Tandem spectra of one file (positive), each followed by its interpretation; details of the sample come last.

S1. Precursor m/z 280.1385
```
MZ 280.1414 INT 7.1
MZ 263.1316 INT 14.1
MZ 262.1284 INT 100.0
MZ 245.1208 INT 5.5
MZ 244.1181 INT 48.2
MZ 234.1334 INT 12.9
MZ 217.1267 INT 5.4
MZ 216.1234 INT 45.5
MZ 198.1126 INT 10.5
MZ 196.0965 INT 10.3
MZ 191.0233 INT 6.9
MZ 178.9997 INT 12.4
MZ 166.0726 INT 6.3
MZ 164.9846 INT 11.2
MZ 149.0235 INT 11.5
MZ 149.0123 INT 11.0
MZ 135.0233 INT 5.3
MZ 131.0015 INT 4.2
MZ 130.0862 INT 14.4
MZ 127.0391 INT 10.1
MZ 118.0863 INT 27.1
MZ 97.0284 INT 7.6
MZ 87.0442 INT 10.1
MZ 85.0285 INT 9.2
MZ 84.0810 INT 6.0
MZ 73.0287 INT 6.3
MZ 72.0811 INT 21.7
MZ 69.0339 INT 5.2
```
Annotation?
Likely formula C11H21NO7 ([M+H]+, ion C11H22NO7+). Likely class: Carboxylic acids and derivatives. Eluted at 0.4 min.
Chance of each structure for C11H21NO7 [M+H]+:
- N-(1-Deoxy-1-fructosyl)valine, CC(C)C(NCC1(O)OC(CO)C(O)C1O)C(=O)O, p=0.15
- CC(C)C(NCC(=O)C(O)C(O)C(O)CO)C(=O)O, p=0.08
- N-(1-deoxy-fructopyranos-1-yl)-valine betaine, CC(C)C(NCC1(O)OCC(O)C(O)C1O)C(=O)O, p=0.07
- other, p=0.70
Peak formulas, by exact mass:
- 280.1414: precursor
- 262.1284: C11H20NO6+ (H2O lost)
- 244.1181: C11H18NO5+ (2 H2O lost)
- 234.1334: C10H20NO5+ (CH2O2 lost)
- 216.1234: C10H18NO4+ (CH2O2 + H2O lost)
- 198.1126: C10H16NO3+ (CH6O4 lost)
- 196.0965: C10H14NO3+ (CH8O4 lost)
- 149.0235: C8H5O3+ (C3H17NO4 lost)
- 130.0862: C6H12NO2+ (C5H10O5 lost)
- 127.0391: C6H7O3+ (C5H15NO4 lost)
- 118.0863: C5H12NO2+ (C6H10O5 lost)
- 97.0284: C5H5O2+ (C6H17NO5 lost)
- 87.0442: C4H7O2+ (C7H15NO5 lost)
- 85.0285: C4H5O2+ (C7H17NO5 lost)
- 84.0810: C5H10N+ (C6H12O7 lost)
- 73.0287: C3H5O2+
- 72.0811: C4H10N+
- 69.0339: C4H5O+

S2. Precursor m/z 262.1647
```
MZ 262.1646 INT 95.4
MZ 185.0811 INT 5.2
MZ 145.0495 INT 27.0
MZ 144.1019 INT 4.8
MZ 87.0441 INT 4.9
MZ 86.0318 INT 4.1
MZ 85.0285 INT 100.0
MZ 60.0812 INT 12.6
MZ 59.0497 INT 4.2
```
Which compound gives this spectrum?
acylcarnitine; CAR 5:0;O; C12H23NO5; [M+H]+. Eluted at 0.4 min.
Peak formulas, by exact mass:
- 262.1646: precursor
- 185.0811: C9H13O4+ (C3H11NO lost)
- 145.0495: C6H9O4+ (C6H15NO lost)
- 144.1019: C7H14NO2+ (C5H10O3 lost)
- 87.0441: C4H7O2+ (C8H17NO3 lost)
- 85.0285: C4H5O2+ (C8H19NO3 lost)
- 60.0812: C3H10N+
- 59.0497: C3H7O+

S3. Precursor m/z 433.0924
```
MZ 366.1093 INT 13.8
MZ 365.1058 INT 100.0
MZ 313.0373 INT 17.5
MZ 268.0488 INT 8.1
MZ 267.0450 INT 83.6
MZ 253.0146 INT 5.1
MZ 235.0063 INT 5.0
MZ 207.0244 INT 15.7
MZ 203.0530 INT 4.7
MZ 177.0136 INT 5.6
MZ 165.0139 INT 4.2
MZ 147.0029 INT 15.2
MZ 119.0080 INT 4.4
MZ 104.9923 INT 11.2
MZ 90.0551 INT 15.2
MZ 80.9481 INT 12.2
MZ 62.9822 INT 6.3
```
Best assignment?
Unknown. Eluted at 0.3 min.

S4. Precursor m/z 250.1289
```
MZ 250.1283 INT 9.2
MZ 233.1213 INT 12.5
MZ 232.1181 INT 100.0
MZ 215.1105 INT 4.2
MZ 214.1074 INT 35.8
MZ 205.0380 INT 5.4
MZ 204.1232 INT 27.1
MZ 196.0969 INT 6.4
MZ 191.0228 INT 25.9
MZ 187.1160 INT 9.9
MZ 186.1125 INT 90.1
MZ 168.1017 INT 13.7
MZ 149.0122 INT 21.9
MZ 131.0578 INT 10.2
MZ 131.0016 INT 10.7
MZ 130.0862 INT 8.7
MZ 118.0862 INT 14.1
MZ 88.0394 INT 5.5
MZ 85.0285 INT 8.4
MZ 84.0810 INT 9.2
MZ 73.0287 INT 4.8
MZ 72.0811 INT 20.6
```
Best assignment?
Likely formula C10H19NO6 ([M+H]+, ion C10H20NO6+). Eluted at 0.3 min.
Chance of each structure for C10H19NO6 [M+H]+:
- CC(C)C(NCC1(O)OCC(O)C1O)C(=O)O (in silico), p=0.14
- CC(C)C(NCC(=O)C(O)C(O)CO)C(=O)O, p=0.13
- O=C(O)CCCCNCC1(O)OCC(O)C1O, p=0.04
- other, p=0.69
Peak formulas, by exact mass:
- 250.1283: precursor
- 232.1181: C10H18NO5+ (H2O lost)
- 214.1074: C10H16NO4+ (2 H2O lost)
- 204.1232: C9H18NO4+ (CH2O2 lost)
- 196.0969: C10H14NO3+ (3 H2O lost)
- 186.1125: C9H16NO3+ (CH2O2 + H2O lost)
- 168.1017: C9H14NO2+ (CH6O4 lost)
- 130.0862: C6H12NO2+ (C4H8O4 lost)
- 118.0862: C5H12NO2+ (C5H8O4 lost)
- 88.0394: C3H6NO2+ (C7H14O4 lost)
- 85.0285: C4H5O2+ (C6H15NO4 lost)
- 84.0810: C5H10N+ (C5H10O6 lost)
- 73.0287: C3H5O2+ (C7H15NO4 lost)
- 72.0811: C4H10N+ (C6H10O6 lost)

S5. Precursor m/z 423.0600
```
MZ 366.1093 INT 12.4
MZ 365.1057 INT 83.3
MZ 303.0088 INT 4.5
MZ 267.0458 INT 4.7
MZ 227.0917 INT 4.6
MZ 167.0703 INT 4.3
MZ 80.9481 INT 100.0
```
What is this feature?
No confident match or formula. Eluted at 0.3 min.

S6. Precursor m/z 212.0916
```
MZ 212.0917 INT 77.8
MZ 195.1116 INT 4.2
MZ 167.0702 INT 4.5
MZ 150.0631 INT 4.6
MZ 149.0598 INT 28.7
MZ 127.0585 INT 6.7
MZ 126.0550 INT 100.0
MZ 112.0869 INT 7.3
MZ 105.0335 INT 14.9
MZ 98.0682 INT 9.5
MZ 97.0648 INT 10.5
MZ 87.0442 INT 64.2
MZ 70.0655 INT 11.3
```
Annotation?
The ion is C10H14NO4+. Eluted at 0.4 min.
Chance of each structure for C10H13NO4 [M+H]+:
- 4-(3-hydroxy-2-methyl-4-oxo-1-pyridinyl)butanoic acid, Cc1c(O)c(=O)ccn1CCCC(=O)O, p=0.27
- other, p=0.73
Peak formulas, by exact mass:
- 212.0917: precursor
- 167.0702: C9H11O3+ (CH3NO lost)
- 149.0598: C9H9O2+ (CH5NO2 lost)
- 126.0550: C6H8NO2+ (C4H6O2 lost)
- 105.0335: C7H5O+ (C3H9NO3 lost)
- 97.0648: C6H9O+ (C4H5NO3 lost)
- 87.0442: C4H7O2+ (C6H7NO2 lost)
- 70.0655: C4H8N+ (C6H6O4 lost)

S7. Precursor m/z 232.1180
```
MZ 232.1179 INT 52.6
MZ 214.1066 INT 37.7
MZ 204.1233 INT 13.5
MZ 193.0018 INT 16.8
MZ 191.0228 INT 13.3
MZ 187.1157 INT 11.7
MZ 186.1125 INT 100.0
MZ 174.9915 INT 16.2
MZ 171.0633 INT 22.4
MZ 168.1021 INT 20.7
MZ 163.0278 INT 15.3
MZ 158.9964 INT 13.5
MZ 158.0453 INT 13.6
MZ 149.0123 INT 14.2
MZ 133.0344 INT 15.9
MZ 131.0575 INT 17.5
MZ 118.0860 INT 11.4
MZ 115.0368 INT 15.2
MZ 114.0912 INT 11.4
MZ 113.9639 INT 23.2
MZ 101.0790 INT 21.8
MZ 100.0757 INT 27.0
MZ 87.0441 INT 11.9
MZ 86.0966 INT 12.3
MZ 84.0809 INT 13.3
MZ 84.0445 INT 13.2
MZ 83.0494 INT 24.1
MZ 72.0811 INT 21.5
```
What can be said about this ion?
Likely formula C10H17NO5 ([M+H]+, ion C10H18NO5+). Eluted at 0.4 min.
Peak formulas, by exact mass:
- 232.1179: precursor
- 214.1066: C10H16NO4+ (H2O lost)
- 204.1233: C9H18NO4+ (CO lost)
- 186.1125: C9H16NO3+ (CH2O2 lost)
- 168.1021: C9H14NO2+ (CH2O2 + H2O lost)
- 158.0453: C6H8NO4+ (C4H10O lost)
- 118.0860: C5H12NO2+ (C5H6O3 lost)
- 114.0912: C6H12NO+ (C4H6O4 lost)
- 100.0757: C5H10NO+ (C5H8O4 lost)
- 87.0441: C4H7O2+ (C6H11NO3 lost)
- 86.0966: C5H12N+ (C5H6O5 lost)
- 84.0809: C5H10N+ (C5H8O5 lost)
- 84.0445: C4H6NO+ (C6H12O4 lost)
- 83.0494: C5H7O+ (C5H11NO4 lost)
- 72.0811: C4H10N+ (C6H8O5 lost)

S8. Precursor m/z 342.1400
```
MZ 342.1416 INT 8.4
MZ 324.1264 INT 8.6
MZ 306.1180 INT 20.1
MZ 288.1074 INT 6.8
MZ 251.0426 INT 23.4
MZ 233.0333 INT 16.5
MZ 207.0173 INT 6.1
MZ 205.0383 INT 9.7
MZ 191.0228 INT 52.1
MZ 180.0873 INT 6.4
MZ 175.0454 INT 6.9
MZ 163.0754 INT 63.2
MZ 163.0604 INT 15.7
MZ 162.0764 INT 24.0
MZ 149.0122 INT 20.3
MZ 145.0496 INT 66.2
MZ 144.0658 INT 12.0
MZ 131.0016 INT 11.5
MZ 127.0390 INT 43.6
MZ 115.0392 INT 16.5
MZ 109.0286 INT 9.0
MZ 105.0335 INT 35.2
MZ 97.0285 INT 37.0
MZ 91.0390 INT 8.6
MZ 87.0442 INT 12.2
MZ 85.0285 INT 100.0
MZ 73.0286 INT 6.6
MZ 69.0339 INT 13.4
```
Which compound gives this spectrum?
The ion is C12H24NO10+. Eluted at 0.3 min.
Peak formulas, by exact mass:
- 342.1416: precursor
- 306.1180: C12H20NO8+ (2 H2O lost)
- 288.1074: C12H18NO7+ (3 H2O lost)
- 180.0873: C6H14NO5+ (C6H10O5 lost)
- 163.0754: C10H11O2+ (C2H13NO8 lost)
- 163.0604: C6H11O5+ (C6H13NO5 lost)
- 162.0764: C6H12NO4+ (C6H12O6 lost)
- 145.0496: C6H9O4+ (C6H15NO6 lost)
- 144.0658: C6H10NO3+ (C6H14O7 lost)
- 127.0390: C6H7O3+
- 115.0392: C5H7O3+
- 109.0286: C6H5O2+
- 105.0335: C7H5O+
- 97.0285: C5H5O2+
- 91.0390: C3H7O3+
- 87.0442: C4H7O2+
- 85.0285: C4H5O2+
- 73.0286: C3H5O2+
- 69.0339: C4H5O+

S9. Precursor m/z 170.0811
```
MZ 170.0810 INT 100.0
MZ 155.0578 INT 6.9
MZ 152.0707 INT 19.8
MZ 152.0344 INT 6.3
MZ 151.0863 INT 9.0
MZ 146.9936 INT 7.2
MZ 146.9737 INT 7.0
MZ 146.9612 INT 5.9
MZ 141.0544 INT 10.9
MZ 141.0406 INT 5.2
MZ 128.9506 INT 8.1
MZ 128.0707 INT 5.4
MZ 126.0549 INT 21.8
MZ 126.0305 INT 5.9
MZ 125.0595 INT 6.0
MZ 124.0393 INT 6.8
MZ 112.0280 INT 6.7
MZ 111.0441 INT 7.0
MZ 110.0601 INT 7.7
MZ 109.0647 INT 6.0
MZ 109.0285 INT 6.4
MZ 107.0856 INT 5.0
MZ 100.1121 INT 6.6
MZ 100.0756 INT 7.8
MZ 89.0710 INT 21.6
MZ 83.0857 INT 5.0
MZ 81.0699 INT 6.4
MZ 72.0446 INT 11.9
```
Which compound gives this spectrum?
The ion is C8H12NO3+. Eluted at 0.4 min.
Peak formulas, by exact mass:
- 170.0810: precursor
- 155.0578: C7H9NO3+•
- 152.0707: C8H10NO2+ (H2O lost)
- 141.0544: C7H9O3+ (CH3N lost)
- 128.0707: C6H10NO2+ (C2H2O lost)
- 126.0549: C6H8NO2+ (C2H4O lost)
- 126.0305: C6H6O3+•
- 125.0595: C7H9O2+ (CH3NO lost)
- 124.0393: C6H6NO2+ (C2H6O lost)
- 111.0441: C6H7O2+ (C2H5NO lost)
- 110.0601: C6H8NO+ (C2H4O2 lost)
- 109.0647: C7H9O+ (CH3NO2 lost)
- 109.0285: C6H5O2+ (C2H7NO lost)
- 100.0756: C5H10NO+ (C3H2O2 lost)
- 83.0857: C6H11+ (C2HNO3 lost)
- 81.0699: C6H9+ (C2H3NO3 lost)
- 72.0446: C3H6NO+ (C5H6O2 lost)

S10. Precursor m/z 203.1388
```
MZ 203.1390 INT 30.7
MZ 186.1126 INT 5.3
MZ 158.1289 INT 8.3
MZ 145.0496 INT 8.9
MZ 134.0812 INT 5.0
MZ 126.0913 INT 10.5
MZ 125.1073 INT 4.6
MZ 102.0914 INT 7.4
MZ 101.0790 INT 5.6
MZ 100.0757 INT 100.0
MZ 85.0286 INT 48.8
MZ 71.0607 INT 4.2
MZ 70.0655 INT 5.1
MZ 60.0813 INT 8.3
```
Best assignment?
The ion is C9H19N2O3+. Eluted at 0.4 min.
Peak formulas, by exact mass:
- 203.1390: precursor
- 186.1126: C9H16NO3+ (NH3 lost)
- 134.0812: C5H12NO3+ (C4H7N lost)
- 126.0913: C7H12NO+ (C2H7NO2 lost)
- 125.1073: C7H13N2+ (C2H6O3 lost)
- 102.0914: C5H12NO+ (C4H7NO2 lost)
- 100.0757: C5H10NO+ (C4H9NO2 lost)
- 85.0286: C4H5O2+ (C5H14N2O lost)
- 71.0607: C3H7N2+ (C6H12O3 lost)
- 70.0655: C4H8N+ (C5H11NO3 lost)
- 60.0813: C3H10N+ (C6H9NO3 lost)

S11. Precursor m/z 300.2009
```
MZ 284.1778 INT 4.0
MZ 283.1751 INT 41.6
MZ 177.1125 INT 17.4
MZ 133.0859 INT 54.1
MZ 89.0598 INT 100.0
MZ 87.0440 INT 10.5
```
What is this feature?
Hexaethylene glycol, OCCOCCOCCOCCOCCOCCO; C12H26O7, [M+NH4]+. No standard was run. Eluted at 0.2 min.
Chance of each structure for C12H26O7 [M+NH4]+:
- Hexaethylene glycol, OCCOCCOCCOCCOCCOCCO, p=0.94
- other, p=0.06
Peak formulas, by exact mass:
- 283.1751: C12H27O7+ (NH3 lost)
- 133.0859: C6H13O3+ (*CCOCCOCCO)
- 89.0598: C4H9O2+ (*CCOCCO)
- 87.0440: C4H7O2+

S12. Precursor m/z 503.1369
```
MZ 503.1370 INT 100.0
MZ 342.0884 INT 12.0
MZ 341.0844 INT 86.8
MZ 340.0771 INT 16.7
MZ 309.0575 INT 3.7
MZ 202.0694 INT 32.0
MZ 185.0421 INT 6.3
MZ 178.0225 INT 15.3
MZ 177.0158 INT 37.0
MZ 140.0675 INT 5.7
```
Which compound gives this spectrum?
Likely formula C19H28O14 ([M+Na]+, ion C19H28NaO14+). Likely class: Organooxygen compounds. Eluted at 0.4 min.
Peak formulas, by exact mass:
- 503.1370: precursor
- 341.0844: C13H18NaO9+ (C6H10O5 lost)
- 340.0771: C13H17NaO9+•
- 309.0575: C12H14NaO8+ (C7H14O6 lost)
- 185.0421: C6H10NaO5+
- 177.0158: C7H6NaO4+

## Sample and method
Sample origin: Homo sapiens
Instrument: Q Exactive
Extract: ethanol-water (9:1)
Material: feces
Method: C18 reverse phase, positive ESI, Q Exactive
Time: day 4
Accession: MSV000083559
